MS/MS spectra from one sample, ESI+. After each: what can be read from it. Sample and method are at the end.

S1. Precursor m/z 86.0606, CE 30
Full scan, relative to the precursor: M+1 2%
strong [>40%]:
86.061 [precursor]	69.034 [C4H5O+]
weak [<10%]:
84.081	84.056	84.045	70.038	69.071	68.050 [C4H6N+]	58.066	56.050
Best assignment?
The ion is C4H8NO+. It comes off at 575 s.

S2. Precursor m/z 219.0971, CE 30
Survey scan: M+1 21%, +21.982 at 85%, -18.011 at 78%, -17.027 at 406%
strong [>40%]:
201.087 [C8H13N2O4+]	174.076 [C7H12NO4+]	156.065 [C7H10NO3+]	155.081 [C7H11N2O2+]	102.055 [C4H8NO2+]	95.061 [C5H7N2+]	90.055 [C3H8NO2+]	84.045 [C4H6NO+]	72.081 [C4H10N+]
medium [10-40%]:
84.081 [C5H10N+]
What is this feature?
C8H15N2O5+; most likely C8H14N2O5 as [M+H]+. No structure assigned. It comes off at 570 s.
Candidates for C8H14N2O5 [M+H]+, with the chance of each: CC(NC(=O)CCC(N)C(=O)O)C(=O)O 0.07; r-glutamyl alanine, CC(NC(=O)C(N)CCC(=O)O)C(=O)O 0.03; Alanine glutamate, CC(N)C(=O)NC(CCC(=O)O)C(=O)O 0.03; something else 0.87

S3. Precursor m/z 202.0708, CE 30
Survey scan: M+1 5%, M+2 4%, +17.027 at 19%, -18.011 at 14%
strong [>40%]:
156.065 [C7H10NO3+]
medium [10-40%]:
84.045 [C4H6NO+]
weak [<10%]:
186.112	184.060 [C8H10NO4+]	157.069	156.011	128.071 [C6H10NO2+]	90.055 [C3H8NO2+]	72.081 [C4H10N+]	70.066 [C4H8N+]
Identity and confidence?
C8H12NO5+; most likely C8H11NO5 as [M+H]+. No structure assigned. Class: Carboxylic acids and derivatives. It comes off at 566 s.
Candidates for C8H11NO5 [M+H]+, with the chance of each: 1-(1-carboxyethyl)-5-oxopyrrolidine-2-carboxylic acid, CC(C(=O)O)N1C(=O)CCC1C(=O)O 0.43; 1-(2-carboxyethyl)-5-oxopyrrolidine-2-carboxylic acid, O=C(O)CCN1C(=O)CCC1C(=O)O 0.05; something else 0.52

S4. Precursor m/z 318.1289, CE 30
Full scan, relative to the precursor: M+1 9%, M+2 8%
strong [>40%]:
318.128 [precursor]	316.186	252.098 [C11H14N3O4+]	211.107 [C10H15N2O3+]	198.087 [C8H12N3O3+]	129.102 [C6H13N2O+]	118.086 [C5H12NO2+]	84.081 [C5H10N+]
medium [10-40%]:
222.087 [C10H12N3O3+]	202.017
Best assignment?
Ion formula probably C12H20N3O7+. It comes off at 569 s.

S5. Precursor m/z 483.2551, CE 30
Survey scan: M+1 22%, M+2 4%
strong [>40%]:
129.102 [C6H13N2O+]
medium [10-40%]:
240.134 [C11H18N3O3+]
weak [<10%]:
483.255 [precursor]	351.166	244.165 [C11H22N3O3+]	240.098	130.105	129.066	116.071 [C5H10NO2+]	84.081 [C5H10N+]
What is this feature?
C21H35N6O7+; most likely C21H34N6O7 as [M+H]+. No structure assigned. It comes off at 560 s.
Candidates for C21H34N6O7 [M+H]+, with the chance of each: NCCCCC(NC(=O)C(CCC(N)=O)NC(=O)C1CCC(=O)N1)C(=O)N1CCCC1C(=O)O (in silico) 0.20; something else 0.80

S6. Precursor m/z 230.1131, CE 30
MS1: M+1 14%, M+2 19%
strong [>40%]:
230.113 [precursor]	213.087 [C9H13N2O4+]	212.103 [C9H14N3O3+]	167.081 [C8H11N2O2+]	115.050 [C4H7N2O2+]	70.066 [C4H8N+]
medium [10-40%]:
116.071 [C5H10NO2+]	100.076	84.081	71.050 [C4H7O+]
What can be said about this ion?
Level 3: related to the [M+H]+ ion of N(delta)-(5-Methyl-4-oxo-2-imidazolin-2-yl)ornithine, CC1N=C(NCCCC(N)C(=O)O)NC1=O, with +O -HN (+0.9840 Da). Likely C9H15N3O4, observed as [M+H]+. The link is tentative. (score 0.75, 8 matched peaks). It comes off at 566 s.

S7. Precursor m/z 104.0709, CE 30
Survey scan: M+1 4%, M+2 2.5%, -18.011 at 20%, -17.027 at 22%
strong [>40%]:
87.045 [C4H7O2+]
medium [10-40%]:
86.061 [C4H8NO+]	69.034 [C4H5O+]
weak [<10%]:
104.071 [precursor]	102.128	102.063	88.048	79.055	56.058	55.055
Best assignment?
The ion is C4H10NO2+. Possibly formed in the source. It comes off at 572 s.

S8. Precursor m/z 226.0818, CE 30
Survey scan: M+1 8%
strong [>40%]:
180.076 [C8H10N3O2+]	164.082 [C8H10N3O+]	130.086 [C6H12NO2+]	84.081 [C5H10N+]
medium [10-40%]:
226.082 [precursor]	224.128	182.092 [C8H12N3O2+]	147.055 [C8H7N2O+]	136.972	96.045 [C5H6NO+]
Identity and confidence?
Ion formula probably C9H12N3O4+. It comes off at 571 s.

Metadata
Source: Mus musculus gut microbiota
MS platform: Thermo Q Exactive Orbitrap
Study design: Fecal microbiota from mice were cultured anaerobically with 13C-labelled inulin or 13C-cellulose to trace fiber-derived metabolites. The design pairs each mouse sample across the two fibers, and the culture medium was analysed by stable isotope-resolved metabolomics.
Run details: material: culture medium of fecal microbiota; dose: 4 g/L; treatment: 13C-cellulose; time: 24 h; method: HILIC positive mode
Project: Analysis of metabolites in gut microbioal culture media and microbial cells
